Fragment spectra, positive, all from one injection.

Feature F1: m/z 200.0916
strong (>30%): 128.951 137.060 [C8H9O2+ (CH5NO2 lost)] 146.961 165.055 [C9H9O3+ (H2O + NH3 lost)] 183.065 [C9H11O4+ (NH3 lost)]
medium (5-30%): 69.070 [C5H9+] 123.044 [C7H7O2+ (C2H7NO2 lost)] 135.945 158.961 200.092 [precursor]
Assignment: Ion formula C9H14NO4+; adduct and structure open. Observed at 0.9 min.

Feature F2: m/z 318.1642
strong (>30%): 86.097 [C5H12N+] 132.102 [C6H14NO2+] 141.066 [C6H9N2O2+] 159.077 [C6H11N2O3+] 173.129 [C8H17N2O2+] 187.071 [C7H11N2O4+]
medium (5-30%): 84.045 [C4H6NO+] 102.055 [C4H8NO2+] 124.040 [C6H6NO2+] 179.082
Assignment: Likely formula C13H23N3O6 ([M+H]+, ion C13H24N3O6+). Observed at 0.9 min.

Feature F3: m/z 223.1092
strong (>30%): 120.081 [C8H10N+] 166.086 [C9H12NO2+ (C2H3NO lost)]
medium (5-30%): 58.066 [C3H8N+] 87.044 [C4H7O2+] 137.107 149.023 155.974 177.102 [C10H13N2O+ (CH2O2 lost)] 177.956 200.972
Assignment: Tentative: Glycyl-L-phenylalanine (C11H14N2O3, [M+H]+), NCC(=O)NC(Cc1ccccc1)C(=O)O, or a close isomer. (Carboxylic acids and derivatives). Observed at 1.0 min.

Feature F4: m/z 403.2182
strong (>30%): 72.081 [C4H10N+] 102.055 [C4H8NO2+] 116.070 [C5H10NO2+] 161.092 [C6H13N2O3+] 260.160 [C11H22N3O4+] 288.155 [C12H22N3O5+]
medium (5-30%): 70.065 [C4H8N+] 86.097 [C5H12N+] 140.068 [C5H8N4O+•] 201.124 [C9H17N2O3+]
Assignment: Likely formula C17H30N4O7 ([M+H]+, ion C17H31N4O7+). Likely class: Carboxylic acids and derivatives. Observed at 1.0 min.
Chance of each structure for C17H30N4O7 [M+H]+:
- CC(C)C(NC(=O)C(NC(=O)C(N)CO)C(C)O)C(=O)N1CCCC1C(=O)O (in silico): 7%
- CCC(C)C(NC(=O)C(CO)NC(=O)C(N)CO)C(=O)N1CCCC1C(=O)O: 5%
- CC(C)C(NC(=O)C(CO)NC(=O)C(N)C(C)O)C(=O)N1CCCC1C(=O)O (in silico): 3%
- something else: 85%

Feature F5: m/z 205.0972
strong (>30%): 146.060 [C9H8NO+ (C2H5NO lost)] 188.070 [C11H10NO2+ (NH3 lost)]
medium (5-30%): 118.065 [C8H8N+ (C3H5NO2 lost)] 144.081 [C10H10N+ (CH3NO2 lost)] 147.063 159.092 [C10H11N2+ (CH2O2 lost)] 189.074
weak (<5%): 132.081 [C9H10N+ (C2H3NO2 lost)] 170.060 [C11H8NO+ (H2O + NH3 lost)]
Assignment: C11H12N2O2, seen as [M+H]+. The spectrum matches Tryptophan, NC(Cc1c[nH]c2ccccc12)C(=O)O (MSI level 2). Ambiguous: O=C(O)CNCc1c[nH]c2ccccc12 fits too. Compound class: Organoheterocyclic compounds > Indoles and derivatives. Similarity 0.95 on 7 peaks. Observed at 1.0 min.

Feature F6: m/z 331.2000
strong (>30%): 72.081 [C4H10N+] 86.097 [C5H12N+] 89.071 [C3H9N2O+] 185.165 [C10H21N2O+] 200.103 [C8H14N3O3+]
medium (5-30%): 116.071 [C5H10NO2+] 132.102 [C6H14NO2+] 155.081 [C7H11N2O2+] 183.076 [C8H11N2O3+] 213.160 [C11H21N2O2+]
Assignment: Likely formula C14H26N4O5 ([M+H]+, ion C14H27N4O5+). Observed at 1.0 min.
Chance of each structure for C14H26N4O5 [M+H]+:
- Ala-Gln-Ile, CCC(C)C(NC(=O)C(CCC(N)=O)NC(=O)C(C)N)C(=O)O: 7%
- Ala-Gln-Leu, CC(C)CC(NC(=O)C(CCC(N)=O)NC(=O)C(C)N)C(=O)O: 5%
- something else: 88%

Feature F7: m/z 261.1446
strong (>30%): 86.097 [C5H12N+] 132.102 [C6H14NO2+]
medium (5-30%): 84.045 [C4H6NO+] 87.100 130.050 [C5H8NO3+] 133.106 189.123 198.112 [C10H16NO3+ (CH5NO2 lost)] 244.118 [C11H18NO5+ (NH3 lost)] 261.143 [precursor]
Assignment: Neutral formula C11H20N2O5 ([M+H]+); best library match gamma-Glutamylleucine, SMILES CC(C)CC(NC(=O)CCC(N)C(=O)O)C(=O)O. Isomers are not excluded. (Organic acids and derivatives > Carboxylic acids and derivatives). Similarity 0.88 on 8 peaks. Observed at 1.0 min.

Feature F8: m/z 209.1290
strong (>30%): 109.076 [C6H9N2+] 164.071 [C9H10NO2+ (C2H7N lost)] 164.107 [C10H14NO+ (CH3NO lost)] 191.118 [C11H15N2O+ (H2O lost)] 192.102 [C11H14NO2+ (NH3 lost)] 209.129 [precursor]
medium (5-30%): 84.960 126.103 149.060 [C9H9O2+ (C2H8N2 lost)] 184.969
Assignment: Ion formula C11H17N2O2+; adduct and structure open. Observed at 1.0 min.

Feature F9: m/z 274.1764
strong (>30%): 86.097 [C5H12N+] 115.087 [C5H11N2O+] 132.102 [C6H14NO2+] 143.081 [C6H11N2O2+]
medium (5-30%): 72.081 [C4H10N+] 74.060 [C3H8NO+] 84.081 [C5H10N+] 171.113 [C8H15N2O2+] 186.113 [C9H16NO3+ (C3H8N2O lost)] 203.139 [C9H19N2O3+ (C3H5NO lost)]
Assignment: Likely formula C12H23N3O4 ([M+H]+, ion C12H24N3O4+). Observed at 1.1 min.
Chance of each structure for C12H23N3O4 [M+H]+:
- Ala-Ala-Leu, CC(C)CC(NC(=O)C(C)NC(=O)C(C)N)C(=O)O: 19%
- Ala-Ala-Ile, CCC(C)C(NC(=O)C(C)NC(=O)C(C)N)C(=O)O: 14%
- something else: 67%

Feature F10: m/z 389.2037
strong (>30%): 84.045 [C4H6NO+] 86.097 [C5H12N+] 102.055 [C4H8NO2+] 129.066 [C5H9N2O2+] 132.102 [C6H14NO2+] 212.102 [C9H14N3O3+] 240.097 [C10H14N3O4+] 371.192 [C16H27N4O6+ (H2O lost)]
medium (5-30%): 241.082 [C10H13N2O5+] 243.134 [C11H19N2O4+]
Assignment: Likely formula C16H28N4O7 ([M+H]+, ion C16H29N4O7+). Likely class: Carboxylic acids and derivatives. Observed at 1.1 min.
Chance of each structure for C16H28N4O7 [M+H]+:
- Gln-Glu-Leu, CC(C)CC(NC(=O)C(CCC(=O)O)NC(=O)C(N)CCC(N)=O)C(=O)O: 34%
- Gln-Glu-Ile, CCC(C)C(NC(=O)C(CCC(=O)O)NC(=O)C(N)CCC(N)=O)C(=O)O: 9%
- Glu-Gln-Leu, CC(C)CC(NC(=O)C(CCC(N)=O)NC(=O)C(N)CCC(=O)O)C(=O)O: 8%
- something else: 49%

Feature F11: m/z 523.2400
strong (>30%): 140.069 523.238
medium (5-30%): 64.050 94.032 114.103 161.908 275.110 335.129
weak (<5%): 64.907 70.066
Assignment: No confident match or formula. Observed at 1.1 min.

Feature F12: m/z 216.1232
strong (>30%): 156.102 [C8H14NO2+ (C2H4O2 lost)] 174.112 [C8H16NO3+ (C2H2O lost)]
medium (5-30%): 101.060 [C5H9O2+] 111.044 [C6H7O2+] 152.107 [C9H14NO+ (CH2O2 + H2O lost)] 155.070 [C8H11O3+ (C2H7NO lost)] 157.026 157.105 173.081 [C8H13O4+ (C2H5N lost)] 216.122 [precursor]
Assignment: Ion formula C10H18NO4+; adduct and structure open. Observed at 1.2 min.

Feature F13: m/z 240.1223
strong (>30%): 140.071 [C7H10NO2+] 240.123 [precursor]
medium (5-30%): 55.055 [C4H7+] 89.060 [C4H9O2+] 101.060 [C5H9O2+] 105.033 [C7H5O+] 151.021 163.075 [C10H11O2+ (C2H7NO2 lost)] 177.091 [C11H13O2+ (CH5NO2 lost)] 195.150
Assignment: Best ion formula, uncertain: C12H18NO4+. Observed at 1.3 min.

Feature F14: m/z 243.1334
strong (>30%): 86.096 [C5H12N+] 198.112 [C10H16NO3+ (CH3NO lost)] 225.123 [C11H17N2O3+ (H2O lost)] 226.107 [C11H16NO4+ (NH3 lost)]
medium (5-30%): 70.065 [C4H8N+] 84.081 [C5H10N+] 113.963 129.102 [C6H13N2O+] 180.102 [C10H14NO2+ (CH5NO2 lost)] 208.097 [C11H14NO3+ (H2O + NH3 lost)]
Assignment: Likely formula C11H18N2O4 ([M+H]+, ion C11H19N2O4+). Observed at 1.3 min.
Chance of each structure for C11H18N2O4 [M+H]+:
- Bicycloamid, CCCC1C(O)=NC2CCC(O)=NC2(O)C1O: 26%
- 6-amino-2-[(2S)-5-oxopyrrolidine-2-carbonyl]hexanoic acid, NCCCCC(C(=O)O)C(=O)C1CCC(=O)N1: 5%
- something else: 69%

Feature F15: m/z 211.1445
strong (>30%): 151.123 [C9H15N2+ (C2H4O2 lost)] 193.134 [C11H17N2O+ (H2O lost)] 211.144 [precursor]
medium (5-30%): 84.081 [C5H10N+] 86.097 [C5H12N+] 105.033 [C7H5O+] 149.060 192.101 194.137
weak (<5%): 152.126
Assignment: Best ion formula, uncertain: C11H19N2O2+. Observed at 1.3 min.

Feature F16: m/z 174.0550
strong (>30%): 146.060 [C9H8NO+ (CO lost)] 174.055 [precursor]
medium (5-30%): 147.064 156.102
weak (<5%): 150.014
Assignment: Likely formula C10H7NO2 ([M+H]+, ion C10H8NO2+). Observed at 1.3 min.
Chance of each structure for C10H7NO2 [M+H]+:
- 2-quinolinecarboxylic acid, O=C(O)c1ccc2ccccc2n1: 49%
- something else: 51%

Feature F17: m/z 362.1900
strong (>30%): 57.070 [C4H9+] 74.060 [C3H8NO+] 140.070 [C7H10NO2+] 149.023 [C8H5O3+] 203.103 [C8H15N2O4+] 231.098 [C9H15N2O5+]
medium (5-30%): 84.044 [C4H6NO+] 86.097 [C5H12N+] 168.065 [C8H10NO3+] 185.092 [C8H13N2O3+]
Assignment: Likely formula C15H27N3O7 ([M+H]+, ion C15H28N3O7+). Observed at 1.4 min.

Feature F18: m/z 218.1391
strong (>30%): 86.096 [C5H12N+] 154.123 [C9H16NO+ (CH2O2 + H2O lost)] 155.070 [C8H11O3+ (C2H9NO lost)] 172.133 [C9H18NO2+ (CH2O2 lost)] 173.081 [C8H13O4+ (C2H7N lost)]
medium (5-30%): 109.101 [C8H13+] 111.044 [C6H7O2+] 120.081 [C8H10N+ (C2H10O4 lost)] 194.943 218.139 [precursor]
Assignment: Ion formula C10H20NO4+; adduct and structure open. Likely class: Carboxylic acids and derivatives. Observed at 1.4 min.

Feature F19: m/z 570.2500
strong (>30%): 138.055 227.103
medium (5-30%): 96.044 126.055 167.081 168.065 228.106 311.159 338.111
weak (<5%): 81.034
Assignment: No annotation. Observed at 1.4 min.

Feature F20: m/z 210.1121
strong (>30%): 96.044 [C5H6NO+] 105.034 [C7H5O+] 210.112 [precursor]
medium (5-30%): 69.070 [C5H9+] 84.081 [C5H10N+] 95.085 [C7H11+] 149.060 [C9H9O2+ (C2H7NO lost)] 165.091 [C10H13O2+ (CH3NO lost)] 192.101 [C11H14NO2+ (H2O lost)] 193.134
Assignment: Ion formula C11H16NO3+; adduct and structure open. Observed at 1.4 min.

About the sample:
Organism: Rattus norvegicus
Instrument: Q Exactive
Preparation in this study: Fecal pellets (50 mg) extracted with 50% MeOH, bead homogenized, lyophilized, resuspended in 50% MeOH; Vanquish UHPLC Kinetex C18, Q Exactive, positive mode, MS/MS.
Sample: material: feces
Title: ONR RatStudy
MassIVE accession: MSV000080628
